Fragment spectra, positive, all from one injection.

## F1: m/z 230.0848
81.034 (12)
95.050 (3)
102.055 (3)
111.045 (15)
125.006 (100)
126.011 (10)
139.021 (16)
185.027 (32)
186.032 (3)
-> The ion is C10H16NO3S+. Confidence 0.91. Eluted at 0.5 min.
Peak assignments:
- 185.027 C8H9O3S+ (loss of C2H7N)
- 139.021 C7H7OS+ (loss of C3H9NO2)
- 125.006 C6H5OS+
- 111.045 C6H7O2+
- 81.034 C5H5O+

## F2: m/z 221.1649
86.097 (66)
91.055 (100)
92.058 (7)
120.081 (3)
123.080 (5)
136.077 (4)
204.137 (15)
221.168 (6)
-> Ion C13H21N2O+, likely [M+H]+ of C13H20N2O; structure open. Class: Benzene and substituted derivatives. Confidence 0.99. Eluted at 1.8 min.
Peak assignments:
- 221.168 precursor
- 204.137 C13H18NO+ (loss of NH3)
- 91.055 C7H7+
- 86.097 C5H12N+
Chance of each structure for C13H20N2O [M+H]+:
- N-(5-aminopentyl)-2-phenylacetamide, NCCCCCNC(=O)Cc1ccccc1 (in silico) (22%)
- other (78%)

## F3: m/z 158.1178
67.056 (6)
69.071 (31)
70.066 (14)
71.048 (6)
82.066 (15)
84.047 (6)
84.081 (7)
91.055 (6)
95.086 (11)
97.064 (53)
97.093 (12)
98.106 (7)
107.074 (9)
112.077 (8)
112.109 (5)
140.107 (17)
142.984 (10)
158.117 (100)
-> Ion C8H16NO2+, likely [M+H]+ of C8H15NO2; structure open. Confidence 0.94. Eluted at 2.4 min.
Peak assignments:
- 158.117 precursor
- 140.107 C8H14NO+ (loss of H2O)
- 112.077 C6H10NO+ (loss of C2H6O)
- 97.064 C6H9O+ (loss of C2H7NO)
- 95.086 C7H11+ (loss of CH5NO2)
- 91.055 C7H7+ (loss of CH9NO2)
- 84.081 C5H10N+ (loss of C3H6O2)
- 82.066 C5H8N+ (loss of C3H8O2)
- 71.048 C4H7O+ (loss of C4H9NO)
- 70.066 C4H8N+ (loss of C4H8O2)
- 69.071 C5H9+ (loss of C3H7NO2)
- 67.056 C5H7+ (loss of C3H9NO2)

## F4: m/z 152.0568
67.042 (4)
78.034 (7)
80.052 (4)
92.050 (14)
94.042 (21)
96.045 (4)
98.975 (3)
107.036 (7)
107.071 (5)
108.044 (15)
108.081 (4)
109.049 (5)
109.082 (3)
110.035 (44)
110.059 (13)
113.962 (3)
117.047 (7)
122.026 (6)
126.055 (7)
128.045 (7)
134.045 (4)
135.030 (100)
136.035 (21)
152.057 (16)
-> The ion is C5H6N5O+. Class: Imidazopyrimidines. Confidence 1.00. Eluted at 0.4 min.
Peak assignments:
- 152.057 precursor
- 135.030 C5H3N4O+ (loss of NH3)
- 110.035 C4H4N3O+ (loss of CH2N2)
- 107.036 C4H3N4+ (loss of CH3NO)

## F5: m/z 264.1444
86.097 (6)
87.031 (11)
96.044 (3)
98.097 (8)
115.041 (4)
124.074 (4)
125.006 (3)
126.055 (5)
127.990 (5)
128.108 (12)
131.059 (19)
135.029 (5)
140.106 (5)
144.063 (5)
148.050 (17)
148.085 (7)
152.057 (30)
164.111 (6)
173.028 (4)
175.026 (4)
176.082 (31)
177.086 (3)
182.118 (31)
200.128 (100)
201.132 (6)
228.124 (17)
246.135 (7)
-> Ion C11H22NO6+, likely [M+H]+ of C11H21NO6; structure open. Confidence 0.91. Eluted at 0.4 min.
Peak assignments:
- 246.135 C11H20NO5+ (loss of H2O)
- 228.124 C11H18NO4+ (loss of 2 H2O)
- 200.128 C10H18NO3+ (loss of CH2O2 + H2O)
- 182.118 C10H16NO2+ (loss of CH6O4)
- 152.057 C4H10NO5+
- 140.106 C8H14NO+
- 135.029 C4H7O5+
- 128.108 C7H14NO+
- 126.055 C6H8NO2+
- 115.041 C5H7O3+
- 98.097 C6H12N+
- 86.097 C5H12N+
Chance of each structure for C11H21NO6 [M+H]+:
- CC(C)CC(NCC(=O)C(O)C(O)CO)C(=O)O (19%)
- CC(C)CC(NCC1(O)OCC(O)C1O)C(=O)O (in silico) (16%)
- other (65%)

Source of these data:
Source: Homo sapiens
Mass spectrometer: maXis
Preparation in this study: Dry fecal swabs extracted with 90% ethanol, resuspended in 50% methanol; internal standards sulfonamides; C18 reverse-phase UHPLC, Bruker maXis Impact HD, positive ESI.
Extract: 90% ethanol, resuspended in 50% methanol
Material: feces (swab extract)
Method: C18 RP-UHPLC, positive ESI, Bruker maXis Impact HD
Title: feeding study
Accession: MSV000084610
